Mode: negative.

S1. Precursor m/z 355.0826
strong (>30%): 269.0459 [C15H9O5- (loss of C4H6O2)] 297.0411 [C16H9O6- (loss of C3H6O)] 340.0592 [C18H12O7-•] 355.0819 [C19H15O7- (precursor)]
medium (5-30%): 59.0124 61.9870 145.0281 197.1172 227.1286 269.0807 284.0687 297.0770 [C17H13O5- (loss of C2H2O2)] 312.0638 [C17H12O6-•] 325.0348 [C17H9O7- (loss of C2H6)] 325.0720 [C18H13O6- (loss of CH2O)] 340.0957
weak (<5%): 83.0487 127.1112 139.1115 225.0562 281.0467 [C16H9O5- (loss of C3H6O2)] 341.0632
Assignment: Composition C19H15O7-; not identified further. Confidence 1.00. Energy setting: 27.5.

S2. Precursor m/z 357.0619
strong (>30%): 239.0348 298.0484 [C16H10O6-•] 313.0720 [C17H13O6- (loss of CO2)]
medium (5-30%): 183.0444 [C12H7O2-] 211.0396 [C13H7O3-] 254.0583 [C15H10O4-•] 283.0248 314.0749
weak (<5%): 59.0124 93.0334 108.0206 121.0285 136.0155 137.0233 151.0392 155.0493 167.0495 169.0288 195.0658 240.0384 269.0828 299.0516
Assignment: C18H13O8-; most likely C18H14O8 as [M-H]-. No structure assigned. Confidence 0.92. Energy setting: 27.5.

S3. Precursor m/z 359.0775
strong (>30%): 241.0503 [C14H9O4-] 315.0876 [C17H15O6- (loss of CO2)]
medium (5-30%): 59.0124 137.0595 185.0598 213.0551 [C13H9O3-] 224.0475 [C14H8O3-•] 240.0423 256.0740 [C15H12O4-•] 285.0406 [C15H9O6- (loss of C3H6O2)] 300.0640 [C16H12O6-•] 316.0906
weak (<5%): 121.0283 195.0447 [C13H7O2-] 197.0598 212.0472 223.0392 239.0346 242.0532 267.0300 271.0978 [C16H15O4- (loss of C2O4)] 359.0768 [C18H15O8- (precursor)]
Assignment: Composition C18H15O8-; not identified further. Confidence 1.00. Energy setting: 27.5.

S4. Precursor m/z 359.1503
strong (>30%): 180.0783 223.0972 [C12H15O4-]
medium (5-30%): 135.0440 149.0596 150.0314 160.0519 175.0757 [C11H11O2-] 179.0707 [C10H11O3-] 195.1021 [C11H15O3-] 208.0737 [C11H12O4-•] 226.0846 269.0821 [C16H13O4- (loss of C4H10O2)] 299.0964 311.0933 [C18H15O5- (loss of C2H8O)] 314.1168 326.1165 329.1396 [C19H21O5- (loss of CH2O)] 341.1385 359.1499 [C20H23O6- (precursor)]
weak (<5%): 212.0687 283.0974 [C17H15O4- (loss of C3H8O2)] 331.1551 [C19H23O5- (loss of CO)]
Assignment: Composition C20H23O6-; not identified further. Confidence 1.00. Energy setting: 27.5.

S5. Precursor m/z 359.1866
strong (>30%): 271.2069 [C19H27O- (loss of C2O4)] 359.1866 [C21H27O5- (precursor)]
medium (5-30%): 119.0490 121.0281 272.2103 315.1971 [C20H27O3- (loss of CO2)]
weak (<5%): 59.0125 92.0252 106.0409 107.0489 108.0204 133.0648 161.0965 175.1123 194.9551 203.1439 217.0028 231.1382 287.2003 297.1855 315.2304 316.2010
Assignment: Composition C21H27O5-; not identified further. Confidence 0.99. Energy setting: 27.5.

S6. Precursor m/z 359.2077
strong (>30%): 287.2228 [C16H31O4- (loss of C2O3)]
medium (5-30%): 288.2263
weak (<5%): 59.0124 99.0802 141.1273 175.0753 217.0023 241.2164 269.2123 285.2072 299.1864 315.2165 329.1406 359.2074 [C18H31O7- (precursor)]
Assignment: C18H31O7-; most likely C18H32O7 as [M-H]-. No structure assigned. Confidence 0.96. Energy setting: 27.5.

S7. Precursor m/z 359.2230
strong (>30%): 359.2230 [C22H31O4- (precursor)]
medium (5-30%): 85.0644 106.0410 119.0490 121.0282 217.1591 [C15H21O-] 231.1751 [C16H23O-] 243.1752 [C17H23O-] 245.1908 [C17H25O-] 297.2224 [C21H29O- (loss of CH2O3)] 315.2329 [C21H31O2- (loss of CO2)]
weak (<5%): 57.0331 92.0254 107.0490 133.0647 203.1435 [C14H19O-] 229.1596 [C16H21O-] 232.1788 244.1789 295.2064 [C21H27O- (loss of CH2O2 + H2O)] 298.2244 316.2371
Assignment: C22H31O4-; most likely C22H32O4 as [M-H]-. No structure assigned. Confidence 0.97. Energy setting: 27.5.

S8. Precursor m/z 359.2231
strong (>30%): 315.2330 [C21H31O2- (loss of CO2)] 359.2232 [C22H31O4- (precursor)]
medium (5-30%): 147.0441
weak (<5%): 92.0254 93.0333 108.0204 134.0363 135.0441 161.0599 175.0757 189.0917 203.1073 316.2362
Assignment: C22H31O4-; most likely C22H32O4 as [M-H]-. No structure assigned. Confidence 0.94. Energy setting: 27.5.
Structure candidates for C22H32O4 [M-H]-, most likely first: CCC1CCC2C3CCC4=CC(=O)C(C(=O)O)CC4(C)C3(O)CCC12C: 0.16 | 9alpha-hydroxy-3-oxo-23,24-bisnorchol-4-en-22-oate, CC(C(=O)O)C1CCC2C3CCC4=CC(=O)CCC4(C)C3(O)CCC12C: 0.06 | CC(C(=O)O)C1CCC2C3CCC4CC5CCC4(C)C3(O5)C(=O)CC12C: 0.03 | none of these: 0.75

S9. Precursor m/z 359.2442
strong (>30%): 327.2178 [C18H31O5- (loss of CH4O)] 359.2441 [C19H35O6- (precursor)]
medium (5-30%): 125.0959 247.2065 [C17H27O-] 265.2174 [C17H29O2- (loss of C2H6O4)] 291.1969 [C18H27O3- (loss of CH8O3)] 309.2071 [C18H29O4- (loss of CH6O2)]
weak (<5%): 57.0332 59.0124 97.0644 123.0803 127.1116 137.0961 139.1116 155.1066 171.1020 [C9H15O3-] 201.1118 217.0024 266.2210 273.1858 283.2275 [C17H31O3- (loss of C2H4O3)] 328.2215
Assignment: C19H35O6-; most likely C19H36O6 as [M-H]-. No structure assigned. Confidence 0.99. Energy setting: 27.5.

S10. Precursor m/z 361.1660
strong (>30%): 299.1653 [C19H23O3- (loss of CH2O3)] 315.1607 [C19H23O4- (loss of CH2O2)] 317.1759 [C19H25O4- (loss of CO2)] 343.1553 [C20H23O5- (loss of H2O)] 361.1662 [C20H25O6- (precursor)]
medium (5-30%): 59.0124 71.0488 107.0488 123.0438 125.0233 139.0388 163.1119 189.1277 [C13H17O-] 191.0702 217.1229 [C14H17O2-] 245.1551 [C16H21O2-] 255.1753 [C18H23O-] 271.1710 [C18H23O2- (loss of C2H2O4)] 273.1859 [C18H25O2- (loss of C2O4)] 289.1815 [C18H25O3- (loss of C2O3)] 297.1509 [C19H21O3- (loss of CH2O2 + H2O)] 344.1583
Assignment: Composition C20H25O6-; not identified further. Confidence 1.00. Energy setting: 27.5.

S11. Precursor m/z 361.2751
strong (>30%): 317.2849 [C22H37O- (loss of CO2)] 361.2752 [C23H37O3- (precursor)]
medium (5-30%): 106.0410 121.0282 318.2882
weak (<5%): 92.0253 107.0492 119.0488 133.0645
Assignment: C23H37O3-; most likely C23H38O3 as [M-H]-. No structure assigned. Confidence 0.91. Energy setting: 27.5.
Structure candidates for C23H38O3 [M-H]-, most likely first: 5-hexadecyl-2-hydroxybenzoic acid, CCCCCCCCCCCCCCCCc1ccc(O)c(C(=O)O)c1: 0.13 | 2-hydroxy-3,5-dioctylbenzoic acid, CCCCCCCCc1cc(CCCCCCCC)c(O)c(C(=O)O)c1: 0.03 | none of these: 0.84

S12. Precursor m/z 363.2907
strong (>30%): 335.2958 [C22H39O2- (loss of CO)] 363.2909 [C23H39O3- (precursor)]
medium (5-30%): 81.0331 84.0203 98.0359 99.0438 108.0203 126.0309 291.2699 [C20H35O- (loss of C3H4O2)] 303.2695 [C21H35O- (loss of C2H4O2)] 317.2845 [C22H37O- (loss of CH2O2)] 319.2647 [C21H35O2- (loss of C2H4O)] 321.2800 [C21H37O2- (loss of C2H2O)] 336.2990
weak (<5%): 59.0124 69.0330 80.0253 293.2847 [C20H37O- (loss of C3H2O2)] 301.2476 317.2488 [C21H33O2- (loss of C2H6O)] 319.3015 320.2697
Assignment: Composition C23H39O3-; not identified further. Confidence 0.99. Energy setting: 27.5.

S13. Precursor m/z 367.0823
strong (>30%): 281.0456 [C16H9O5- (loss of C4H6O2)] 309.0406 [C17H9O6- (loss of C3H6O)] 352.0591 [C19H12O7-•] 367.0824 [C20H15O7- (precursor)]
medium (5-30%): 209.0602 [C14H9O2-] 237.0554 [C15H9O3-] 296.0692 324.0643 [C18H12O6-•] 337.0357 353.0625
weak (<5%): 181.0649 193.0651 [C14H9O-] 221.0605 [C15H9O2-] 234.0684 249.0551 265.0506 [C16H9O4-] 279.0659 282.0492 293.0464 [C17H9O5- (loss of C3H6O2)] 307.0623 310.0438 338.0392
Assignment: C20H15O7-; most likely C20H16O7 as [M-H]-. No structure assigned. Confidence 0.99. Energy setting: 27.5.

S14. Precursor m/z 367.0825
strong (>30%): 307.0615 [C18H11O5- (loss of C2H4O2)] 308.0689 [C18H12O5-•] 367.0825 [C20H15O7- (precursor)]
medium (5-30%): 221.0604 [C15H9O2-] 237.0553 [C15H9O3-] 265.0508 [C16H9O4-] 279.0661 [C17H11O4- (loss of C3H4O3)] 280.0741 [C17H12O4-•] 292.0380 293.0454 [C17H9O5- (loss of C3H6O2)] 352.0590 [C19H12O7-•]
weak (<5%): 113.0233 119.0126 125.0232 193.0654 [C14H9O-] 235.0761 [C16H11O2-] 248.0479 249.0556 [C16H9O3-] 251.0710 [C16H11O3-] 263.0716 [C17H11O3-] 264.0430 281.0459 [C16H9O5- (loss of C4H6O2)]
Assignment: Composition C20H15O7-; not identified further. Confidence 1.00. Energy setting: 27.5.

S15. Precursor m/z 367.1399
strong (>30%): 215.1437 [C15H19O-] 243.1390 [C16H19O2-] 287.1291 [C17H19O4- (loss of CH4O4)] 349.1295 [C18H21O7- (loss of H2O)]
medium (5-30%): 83.0489 99.0438 115.0389 127.0388 149.0961 158.0727 171.0445 [C11H7O2-] 179.1068 185.0600 186.0679 [C12H10O2-•] 214.0997 233.1545 [C15H21O2-] 261.1498 [C16H21O3-] 279.1605 [C16H23O4- (loss of C2O4)] 288.1329 305.1396 [C17H21O5- (loss of CH2O3)] 331.1188 [C18H19O6- (loss of 2 H2O)] 367.1400 [C18H23O8- (precursor)]
Assignment: Composition C18H23O8-; not identified further. Confidence 0.96. Energy setting: 27.5.

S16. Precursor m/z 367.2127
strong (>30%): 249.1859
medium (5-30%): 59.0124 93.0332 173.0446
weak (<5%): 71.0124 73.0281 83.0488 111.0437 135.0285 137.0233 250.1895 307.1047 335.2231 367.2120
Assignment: Unknown. Energy setting: 27.5.

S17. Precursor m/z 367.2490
strong (>30%): 265.1810 [C16H25O3-] 349.2388 [C21H33O4- (loss of H2O)]
medium (5-30%): 59.0125 93.0333 101.0595 113.0231 173.0446 178.0991 247.1691 263.1652 [C16H23O3-] 266.1851 281.1767 [C16H25O4- (loss of C5H10O)] 350.2420 367.2477 [C21H35O5- (precursor)]
weak (<5%): 73.0282 85.0281 96.9589 125.0235 155.1070 237.1852 307.1037 331.2277
Assignment: C21H35O5-; most likely C21H36O5 as [M-H]-. No structure assigned. Confidence 0.99. Energy setting: 27.5.
Structure candidates for C21H36O5 [M-H]-, most likely first: CC(C)CCC1=C(O)C(O)(CCC(C)C)C(=O)C(C(O)CC(C)C)=C1O: 0.10 | CCC(C)C(=O)C1=C(O)C(O)(C(O)CCC(C)C)C(CC=C(C)C)C1O: 0.09 | CCC(C)C(O)C1=C(O)C(CCC(C)C)=C(O)C(O)(CCC(C)C)C1=O: 0.05 | CC(C)CCC(O)C1(O)C(O)=C(C(=O)CC(C)C)C(=O)C1CCC(C)C: 0.04 | none of these: 0.72

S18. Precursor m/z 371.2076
strong (>30%): 247.2065 [C17H27O-] 327.2182 [C18H31O5- (loss of CO2)] 371.2069 [C19H31O7- (precursor)]
medium (5-30%): 291.1976 [C18H27O3- (loss of CH4O4)] 309.2073 [C18H29O4- (loss of CH2O3)] 327.2662
weak (<5%): 57.0329 59.0123 119.0487 125.0957 137.0231 137.0959 155.1065 171.1013 265.2175 [C17H29O2-] 273.1863 [C18H25O2- (loss of CH6O5)] 291.2318 328.2202 335.2232 353.1963 [C19H29O6- (loss of H2O)] 353.2345 356.0910
Assignment: C19H31O7-; most likely C19H32O7 as [M-H]-. No structure assigned. Confidence 0.96. Energy setting: 27.5.

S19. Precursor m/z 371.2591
strong (>30%): 327.2695 [C23H35O- (loss of CO2)] 371.2593 [C24H35O3- (precursor)]
medium (5-30%): 106.0410 119.0489 121.0283 133.0648 328.2729
weak (<5%): 87.0541 92.0251 107.0493 161.0960 175.1120 189.1278
Assignment: Composition C24H35O3-; not identified further. Class: Benzene and substituted derivatives. Confidence 1.00. Energy setting: 27.5.

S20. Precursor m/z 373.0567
strong (>30%): 211.0759 [C14H11O2-] 213.0916 257.0819 [C15H13O4-]
medium (5-30%): 59.0124 82.9526 136.0154 151.0391 169.0650 173.0447 185.0600 195.0809 [C14H11O-] 198.0679 210.0682 223.0761 [C15H11O2-] 239.0713 [C15H11O3-] 241.0873 [C15H13O3-] 255.0663 [C15H11O4-] 267.0665 [C16H11O4-] 283.0612 [C16H11O5- (loss of C2H2O4)] 299.0566 [C16H11O6- (loss of C2H2O3)] 301.0716 [C16H13O6- (loss of C2O3)] 373.0572 [C18H13O9- (precursor)]
Assignment: C18H13O9-; most likely C18H14O9 as [M-H]-. No structure assigned. Confidence 0.99. Energy setting: 27.5.

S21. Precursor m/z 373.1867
strong (>30%): 221.1906 [C15H25O-] 301.2021 [C16H29O5- (loss of C2O3)]
medium (5-30%): 59.0124 265.1808 [C16H25O3-] 283.1916 [C16H27O4- (loss of C2H2O4)] 302.2060 329.1986 329.2851
weak (<5%): 57.0330 106.0408 113.0955 119.0491 121.0283 151.0384 222.1942 239.2013 257.2120 284.1945 313.1815 330.2890 343.1200
Assignment: C18H29O8-; most likely C18H30O8 as [M-H]-. No structure assigned. Confidence 0.99. Energy setting: 27.5.

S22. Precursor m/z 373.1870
strong (>30%): 301.2022 [C16H29O5- (loss of C2O3)]
medium (5-30%): 59.0124 221.1907 [C15H25O-] 265.1810 [C16H25O3-] 283.1916 [C16H27O4- (loss of C2H2O4)] 329.1974 [C17H29O6- (loss of CO2)] 329.2848
weak (<5%): 57.0330 113.0958 237.1861 239.2010 257.2122 284.1960 302.2061
Assignment: Composition C18H29O8-; not identified further. Confidence 0.99. Energy setting: 27.5.

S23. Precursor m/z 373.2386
strong (>30%): 329.2491 [C22H33O2- (loss of CO2)] 373.2381 [C23H33O4- (precursor)]
medium (5-30%): 107.0489 119.0489 121.0283 255.2327 329.2851
weak (<5%): 59.0124 65.0381 92.0253 106.0413 108.0198 137.0231 151.0392 208.9305 209.0442 248.2809 330.2523
Assignment: C23H33O4-; most likely C23H34O4 as [M-H]-. No structure assigned. Confidence 0.94. Energy setting: 27.5.

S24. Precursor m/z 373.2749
strong (>30%): 329.2851 [C23H37O- (loss of CO2)] 373.2749 [C24H37O3- (precursor)]
medium (5-30%): 106.0411 119.0489 121.0282 255.2328 330.2887
weak (<5%): 92.0253 133.0644 161.0961 175.1122 [C12H15O-] 189.1275 203.1434 [C14H19O-] 217.1588
Assignment: Putatively Ginkgolic acid ii (C24H38O3, [M-H]-): CCCCCCC=CCCCCCCCCCc1cccc(O)c1C(=O)O The spectrum does not place double bonds or branches. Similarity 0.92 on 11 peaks. Energy setting: 27.5.

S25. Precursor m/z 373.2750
strong (>30%): 329.2852 [C23H37O- (loss of CO2)] 373.2750 [C24H37O3- (precursor)]
medium (5-30%): 106.0411 119.0489 121.0282 330.2886
weak (<5%): 92.0253 133.0647 161.0963 175.1121 [C12H15O-] 189.1277 203.1437 [C14H19O-]
Assignment: C24H38O3, seen as [M-H]-. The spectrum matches Ginkgolic acid ii, CCCCCCC=CCCCCCCCCCc1cccc(O)c1C(=O)O (MSI level 2). Chain isomers are possible. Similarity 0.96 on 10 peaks. Energy setting: 27.5.

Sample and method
Source given for the study: Ginkgo biloba
MS platform: Q Exactive
Study: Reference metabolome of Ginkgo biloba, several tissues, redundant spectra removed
